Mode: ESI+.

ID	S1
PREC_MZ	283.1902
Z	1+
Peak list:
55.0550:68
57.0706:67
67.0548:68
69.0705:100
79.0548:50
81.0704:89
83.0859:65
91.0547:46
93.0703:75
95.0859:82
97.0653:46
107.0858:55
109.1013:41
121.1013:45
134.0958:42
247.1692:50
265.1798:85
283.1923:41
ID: Composition C16H27O4+; not identified further. (p = 0.99). Observed at 147 s.
Annotated peaks: 283.1923 C16H27O4+ precursor; 265.1798 C16H25O3+; 247.1692 C16H23O2+; 121.1013 C9H13+; 109.1013 C8H13+; 107.0858 C8H11+; 97.0653 C6H9O+; 95.0859 C7H11+; 93.0703 C7H9+; 91.0547 C7H7+; 83.0859 C6H11+; 81.0704 C6H9+; 79.0548 C6H7+; 69.0705 C5H9+; 67.0548 C5H7+; 57.0706 C4H9+; 55.0550 C4H7+

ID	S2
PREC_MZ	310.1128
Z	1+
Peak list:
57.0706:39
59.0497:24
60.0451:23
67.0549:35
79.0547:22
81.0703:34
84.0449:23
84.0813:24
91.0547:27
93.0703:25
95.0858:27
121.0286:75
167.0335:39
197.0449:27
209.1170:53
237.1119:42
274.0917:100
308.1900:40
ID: C11H20NO9+; most likely C11H19NO9 as [M+H]+. No structure assigned. (p = 0.94). Observed at 162 s.
Ranked candidates for C11H19NO9 [M+H]+: N-acetylneuraminate, CC(=O)NC1C(O)CC(O)(C(=O)O)OC1C(O)C(O)CO, p=0.09; Aceneuramic acid, CC(=O)NC(C(O)CC(=O)C(=O)O)C(O)C(O)C(O)CO, p=0.05; CC(=O)NC1C(O)CC2(OC1C(O)C(O)CO)OC2(O)O, p=0.04; not listed, p=0.82
Annotated peaks: 274.0917 C11H16NO7+; 197.0449 C9H9O5+; 167.0335 C8H7O4+; 121.0286 C7H5O2+; 95.0858 C7H11+; 93.0703 C7H9+; 91.0547 C7H7+; 84.0813 C5H10N+; 84.0449 C4H6NO+; 81.0703 C6H9+; 79.0547 C6H7+; 67.0549 C5H7+; 60.0451 C2H6NO+; 59.0497 C3H7O+; 57.0706 C4H9+

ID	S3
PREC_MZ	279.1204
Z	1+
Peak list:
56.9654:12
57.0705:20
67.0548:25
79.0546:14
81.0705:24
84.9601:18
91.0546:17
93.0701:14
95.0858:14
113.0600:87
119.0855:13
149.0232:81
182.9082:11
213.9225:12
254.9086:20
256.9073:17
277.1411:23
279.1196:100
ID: Composition C13H20NaO5+; not identified further. This ion alone may not settle the call. (p = 0.98). Observed at 140 s.
Annotated peaks: 279.1196 C13H20NaO5+ precursor; 149.0232 C8H5O3+; 119.0855 C9H11+; 113.0600 C6H9O2+; 95.0858 C7H11+; 93.0701 C7H9+; 91.0546 C7H7+; 81.0705 C6H9+; 79.0546 C6H7+; 67.0548 C5H7+; 57.0705 C4H9+

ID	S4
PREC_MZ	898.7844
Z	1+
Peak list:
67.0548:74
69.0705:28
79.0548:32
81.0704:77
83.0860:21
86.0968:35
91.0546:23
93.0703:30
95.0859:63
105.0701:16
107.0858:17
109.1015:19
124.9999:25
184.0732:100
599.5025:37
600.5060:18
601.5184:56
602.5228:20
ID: The ion is best explained as C57H104NO6+. Observed at 226 s.
Annotated peaks: 601.5184 C39H69O4+; 599.5025 C39H67O4+; 184.0732 C9H12O4+•; 109.1015 C8H13+; 107.0858 C8H11+; 105.0701 C8H9+; 95.0859 C7H11+; 93.0703 C7H9+; 91.0546 C7H7+; 86.0968 C5H12N+; 83.0860 C6H11+; 81.0704 C6H9+; 79.0548 C6H7+; 69.0705 C5H9+; 67.0548 C5H7+

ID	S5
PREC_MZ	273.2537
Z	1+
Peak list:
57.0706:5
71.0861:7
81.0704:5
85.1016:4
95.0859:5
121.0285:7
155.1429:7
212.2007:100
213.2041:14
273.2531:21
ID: Composition C15H33N2O2+; not identified further. (p = 0.99). Observed at 151 s.
Annotated peaks: 273.2531 C15H33N2O2+ precursor; 212.2007 C13H26NO+; 155.1429 C10H19O+; 95.0859 C7H11+; 85.1016 C6H13+; 81.0704 C6H9+; 71.0861 C5H11+; 57.0706 C4H9+

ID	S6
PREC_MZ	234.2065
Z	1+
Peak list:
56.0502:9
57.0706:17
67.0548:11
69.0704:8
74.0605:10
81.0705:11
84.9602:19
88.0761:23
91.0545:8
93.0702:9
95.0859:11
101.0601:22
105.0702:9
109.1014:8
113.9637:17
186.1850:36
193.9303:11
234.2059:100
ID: Composition C12H28NO3+; not identified further. This ion alone may not settle the call. (p = 0.95). Observed at 143 s.
Annotated peaks: 234.2059 C12H28NO3+ precursor; 186.1850 C11H24NO+; 109.1014 C8H13+; 105.0702 C8H9+; 101.0601 C5H9O2+; 95.0859 C7H11+; 93.0702 C7H9+; 91.0545 C7H7+; 88.0761 C4H10NO+; 81.0705 C6H9+; 74.0605 C3H8NO+; 69.0704 C5H9+; 67.0548 C5H7+; 57.0706 C4H9+; 56.0502 C3H6N+

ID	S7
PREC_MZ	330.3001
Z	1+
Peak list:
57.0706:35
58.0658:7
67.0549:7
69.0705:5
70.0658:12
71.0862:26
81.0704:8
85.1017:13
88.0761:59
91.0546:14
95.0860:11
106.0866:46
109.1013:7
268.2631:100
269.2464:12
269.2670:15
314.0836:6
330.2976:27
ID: Composition C19H40NO3+; not identified further. (p = 0.96). Observed at 176 s.
Ranked candidates for C19H39NO3 [M+H]+: N,N-bis(2-hydroxyethyl)pentadecanamide, CCCCCCCCCCCCCCC(=O)N(CCO)CCO, p=0.16; not listed, p=0.84
Annotated peaks: 330.2976 C19H40NO3+ precursor; 268.2631 C17H34NO+; 109.1013 C8H13+; 106.0866 C4H12NO2+; 95.0860 C7H11+; 91.0546 C7H7+; 88.0761 C4H10NO+; 85.1017 C6H13+; 81.0704 C6H9+; 71.0862 C5H11+; 70.0658 C4H8N+; 69.0705 C5H9+; 67.0549 C5H7+; 58.0658 C3H8N+; 57.0706 C4H9+

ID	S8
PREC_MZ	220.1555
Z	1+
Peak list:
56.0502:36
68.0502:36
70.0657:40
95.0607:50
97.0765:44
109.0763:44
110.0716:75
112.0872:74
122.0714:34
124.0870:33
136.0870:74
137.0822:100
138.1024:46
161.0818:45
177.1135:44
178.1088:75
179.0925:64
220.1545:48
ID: Tentative composition C11H18N5+. (p = 0.52). Observed at 274 s.
Annotated peaks: 220.1545 C11H18N5+ precursor; 178.1088 C8H12N5+; 161.0818 C8H9N4+; 138.1024 C7H12N3+; 137.0822 C6H9N4+; 136.0870 C7H10N3+; 124.0870 C6H10N3+; 122.0714 C6H8N3+; 112.0872 C5H10N3+; 110.0716 C5H8N3+; 109.0763 C6H9N2+; 97.0765 C5H9N2+; 95.0607 C5H7N2+; 70.0657 C4H8N+; 68.0502 C4H6N+; 56.0502 C3H6N+

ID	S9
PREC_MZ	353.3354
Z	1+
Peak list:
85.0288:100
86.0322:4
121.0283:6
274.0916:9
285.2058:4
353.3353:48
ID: No annotation. Observed at 161 s.

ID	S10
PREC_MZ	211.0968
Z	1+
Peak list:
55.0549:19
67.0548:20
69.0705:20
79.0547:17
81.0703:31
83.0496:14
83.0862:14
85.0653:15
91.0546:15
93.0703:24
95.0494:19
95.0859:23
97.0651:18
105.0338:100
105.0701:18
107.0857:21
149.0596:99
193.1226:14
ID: C11H15O4+; most likely C11H14O4 as [M+H]+. No structure assigned. Class: Benzene and substituted derivatives. (p = 0.99). Observed at 145 s.
Ranked candidates for C11H14O4 [M+H]+: 2-(2-Hydroxyethoxy)ethyl benzoate, O=C(OCCOCCO)c1ccccc1, p=0.28; not listed, p=0.72
Annotated peaks: 149.0596 C9H9O2+; 107.0857 C8H11+; 105.0701 C8H9+; 105.0338 C7H5O+; 97.0651 C6H9O+; 95.0859 C7H11+; 95.0494 C6H7O+; 93.0703 C7H9+; 91.0546 C7H7+; 85.0653 C5H9O+; 83.0862 C6H11+; 83.0496 C5H7O+; 81.0703 C6H9+; 79.0547 C6H7+; 69.0705 C5H9+; 67.0548 C5H7+; 55.0549 C4H7+

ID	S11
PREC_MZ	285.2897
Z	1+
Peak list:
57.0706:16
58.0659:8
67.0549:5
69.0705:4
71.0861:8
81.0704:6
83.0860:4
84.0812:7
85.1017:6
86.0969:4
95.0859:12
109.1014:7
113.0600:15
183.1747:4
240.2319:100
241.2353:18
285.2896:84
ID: Level 3: C17H36N2O | [M+H]+ | N-[3-(Dimethylamino)propyl]dodecanamide or isomer | CCCCCCCCCCCC(=O)NCCCN(C)C Chain, branch and double-bond positions are not determined. Observed at 158 s.
Annotated peaks: 285.2896 C17H37N2O+ precursor; 240.2319 C15H30NO+; 183.1747 C12H23O+; 109.1014 C8H13+; 95.0859 C7H11+; 86.0969 C5H12N+; 85.1017 C6H13+; 83.0860 C6H11+; 81.0704 C6H9+; 71.0861 C5H11+; 69.0705 C5H9+; 67.0549 C5H7+; 58.0659 C3H8N+; 57.0706 C4H9+

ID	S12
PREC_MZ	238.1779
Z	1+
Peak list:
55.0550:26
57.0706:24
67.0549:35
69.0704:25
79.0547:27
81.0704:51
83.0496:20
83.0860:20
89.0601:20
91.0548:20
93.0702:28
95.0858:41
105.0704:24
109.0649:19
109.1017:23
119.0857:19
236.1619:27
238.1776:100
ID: Composition C12H25NNaO2+; not identified further. This ion alone may not settle the call. (p = 0.98). Observed at 149 s.
Annotated peaks: 238.1776 C12H25NNaO2+ precursor; 119.0857 C9H11+; 109.1017 C8H13+; 109.0649 C7H9O+; 105.0704 C8H9+; 95.0858 C7H11+; 93.0702 C7H9+; 91.0548 C7H7+; 83.0860 C6H11+; 83.0496 C5H7O+; 81.0704 C6H9+; 79.0547 C6H7+; 69.0704 C5H9+; 67.0549 C5H7+; 57.0706 C4H9+; 55.0550 C4H7+

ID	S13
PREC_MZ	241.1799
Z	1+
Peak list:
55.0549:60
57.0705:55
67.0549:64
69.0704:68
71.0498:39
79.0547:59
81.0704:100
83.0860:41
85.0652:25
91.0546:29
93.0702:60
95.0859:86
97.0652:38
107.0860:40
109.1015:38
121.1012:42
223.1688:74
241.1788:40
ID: Composition C14H25O3+; not identified further. (p = 1.00). Observed at 151 s.
Annotated peaks: 241.1788 C14H25O3+ precursor; 223.1688 C14H23O2+; 121.1012 C9H13+; 109.1015 C8H13+; 107.0860 C8H11+; 97.0652 C6H9O+; 95.0859 C7H11+; 93.0702 C7H9+; 91.0546 C7H7+; 85.0652 C5H9O+; 83.0860 C6H11+; 81.0704 C6H9+; 79.0547 C6H7+; 71.0498 C4H7O+; 69.0704 C5H9+; 67.0549 C5H7+; 57.0705 C4H9+; 55.0549 C4H7+

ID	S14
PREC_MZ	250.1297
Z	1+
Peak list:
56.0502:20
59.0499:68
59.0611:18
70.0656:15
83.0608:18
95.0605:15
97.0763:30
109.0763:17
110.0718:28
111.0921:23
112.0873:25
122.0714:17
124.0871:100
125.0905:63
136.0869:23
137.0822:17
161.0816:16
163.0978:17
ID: Composition C11H16N5O2+; not identified further. This ion alone may not settle the call. (p = 0.90). Observed at 321 s.
Annotated peaks: 163.0978 C8H11N4+; 137.0822 C6H9N4+; 136.0869 C7H10N3+; 124.0871 C6H10N3+; 122.0714 C6H8N3+; 112.0873 C5H10N3+; 111.0921 C6H11N2+; 110.0718 C5H8N3+; 109.0763 C6H9N2+; 97.0763 C5H9N2+; 95.0605 C5H7N2+; 83.0608 C4H7N2+; 70.0656 C4H8N+; 59.0611 C2H7N2+; 59.0499 C3H7O+; 56.0502 C3H6N+

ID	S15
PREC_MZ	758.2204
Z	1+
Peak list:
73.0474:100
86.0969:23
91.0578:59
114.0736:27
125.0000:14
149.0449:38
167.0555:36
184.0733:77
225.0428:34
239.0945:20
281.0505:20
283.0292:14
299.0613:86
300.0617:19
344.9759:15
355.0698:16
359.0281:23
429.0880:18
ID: No confident match or formula. Observed at 300 s.

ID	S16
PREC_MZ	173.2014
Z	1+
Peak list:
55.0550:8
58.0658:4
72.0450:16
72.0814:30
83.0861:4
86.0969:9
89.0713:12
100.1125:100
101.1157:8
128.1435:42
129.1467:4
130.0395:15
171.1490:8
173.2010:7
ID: C10H25N2+; most likely C10H24N2 as [M+H]+. No structure assigned. Class: Organonitrogen compounds. (p = 0.94). Observed at 337 s.
Ranked candidates for C10H24N2 [M+H]+: 1-N,1-N,3-N-triethylbutane-1,3-diamine, CCNC(C)CCN(CC)CC, p=0.13; not listed, p=0.87
Annotated peaks: 173.2010 C10H25N2+ precursor; 128.1435 C8H18N+; 100.1125 C6H14N+; 86.0969 C5H12N+; 83.0861 C6H11+; 72.0814 C4H10N+; 58.0658 C3H8N+; 55.0550 C4H7+

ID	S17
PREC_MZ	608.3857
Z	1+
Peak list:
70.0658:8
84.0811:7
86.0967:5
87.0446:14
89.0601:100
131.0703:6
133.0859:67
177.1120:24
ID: Composition C26H58NO14+; not identified further. Class: Organooxygen compounds. (p = 0.99). Observed at 136 s.
Annotated peaks: 177.1120 C8H17O4+; 133.0859 C6H13O3+; 131.0703 C6H11O3+; 89.0601 C4H9O2+; 87.0446 C4H7O2+

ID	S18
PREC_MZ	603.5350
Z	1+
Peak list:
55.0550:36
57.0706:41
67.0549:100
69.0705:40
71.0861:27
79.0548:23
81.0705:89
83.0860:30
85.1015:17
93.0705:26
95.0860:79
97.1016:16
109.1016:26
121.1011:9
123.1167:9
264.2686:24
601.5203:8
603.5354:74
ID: C39H71O4+; most likely C39H72O5 as [M+H-H2O]+. No structure assigned. Class: Glycerolipids. (p = 0.92). Observed at 298 s.
Annotated peaks: 603.5354 C39H71O4+ precursor; 123.1167 C9H15+; 121.1011 C9H13+; 109.1016 C8H13+; 97.1016 C7H13+; 95.0860 C7H11+; 93.0705 C7H9+; 85.1015 C6H13+; 83.0860 C6H11+; 81.0705 C6H9+; 79.0548 C6H7+; 71.0861 C5H11+; 69.0705 C5H9+; 67.0549 C5H7+; 57.0706 C4H9+; 55.0550 C4H7+

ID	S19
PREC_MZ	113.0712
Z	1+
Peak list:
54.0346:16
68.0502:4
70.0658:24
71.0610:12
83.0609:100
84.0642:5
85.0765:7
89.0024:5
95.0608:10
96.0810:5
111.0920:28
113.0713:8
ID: Composition C5H9N2O+; not identified further. (p = 0.99). Observed at 286 s.
Annotated peaks: 113.0713 C5H9N2O+ precursor; 95.0608 C5H7N2+; 85.0765 C4H9N2+; 83.0609 C4H7N2+; 71.0610 C3H7N2+; 70.0658 C4H8N+; 68.0502 C4H6N+; 54.0346 C3H4N+

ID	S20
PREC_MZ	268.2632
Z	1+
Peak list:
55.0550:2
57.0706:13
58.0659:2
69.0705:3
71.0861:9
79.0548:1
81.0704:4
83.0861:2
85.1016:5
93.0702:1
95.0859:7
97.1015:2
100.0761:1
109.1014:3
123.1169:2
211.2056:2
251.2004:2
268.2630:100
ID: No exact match. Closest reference: stearic acid, CCCCCCCCCCCCCCCCCC(=O)O ([M+H-H2O]+ 267.2682), shifted by +0.9952 (+N -CH). That gives C17H34NO+. Treat the relationship as a lead only. Observed at 164 s.
Annotated peaks: 268.2630 C17H34NO+ precursor; 123.1169 C9H15+; 109.1014 C8H13+; 100.0761 C5H10NO+; 97.1015 C7H13+; 95.0859 C7H11+; 93.0702 C7H9+; 85.1016 C6H13+; 83.0861 C6H11+; 81.0704 C6H9+; 79.0548 C6H7+; 71.0861 C5H11+; 69.0705 C5H9+; 58.0659 C3H8N+; 57.0706 C4H9+; 55.0550 C4H7+

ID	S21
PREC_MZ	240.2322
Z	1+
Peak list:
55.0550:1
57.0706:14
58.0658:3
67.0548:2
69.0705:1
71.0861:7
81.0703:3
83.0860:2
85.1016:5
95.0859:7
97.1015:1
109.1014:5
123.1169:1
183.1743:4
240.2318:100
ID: Composition C15H30NO+; not identified further. (p = 1.00). Observed at 157 s.
Annotated peaks: 240.2318 C15H30NO+ precursor; 183.1743 C12H23O+; 123.1169 C9H15+; 109.1014 C8H13+; 97.1015 C7H13+; 95.0859 C7H11+; 85.1016 C6H13+; 83.0860 C6H11+; 81.0703 C6H9+; 71.0861 C5H11+; 69.0705 C5H9+; 67.0548 C5H7+; 58.0658 C3H8N+; 57.0706 C4H9+; 55.0550 C4H7+

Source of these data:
Source: Mus musculus
Mass spectrometer: Q Exactive
Preparation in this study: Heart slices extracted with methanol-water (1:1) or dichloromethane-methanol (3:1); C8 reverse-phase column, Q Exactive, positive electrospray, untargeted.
This injection: latitude and longitude as deposited: 35.19 N, 97.44 W; material: heart slices; method: C8 column, positive mode, Q Exactive; extract: methanol-water (1:1)
Project: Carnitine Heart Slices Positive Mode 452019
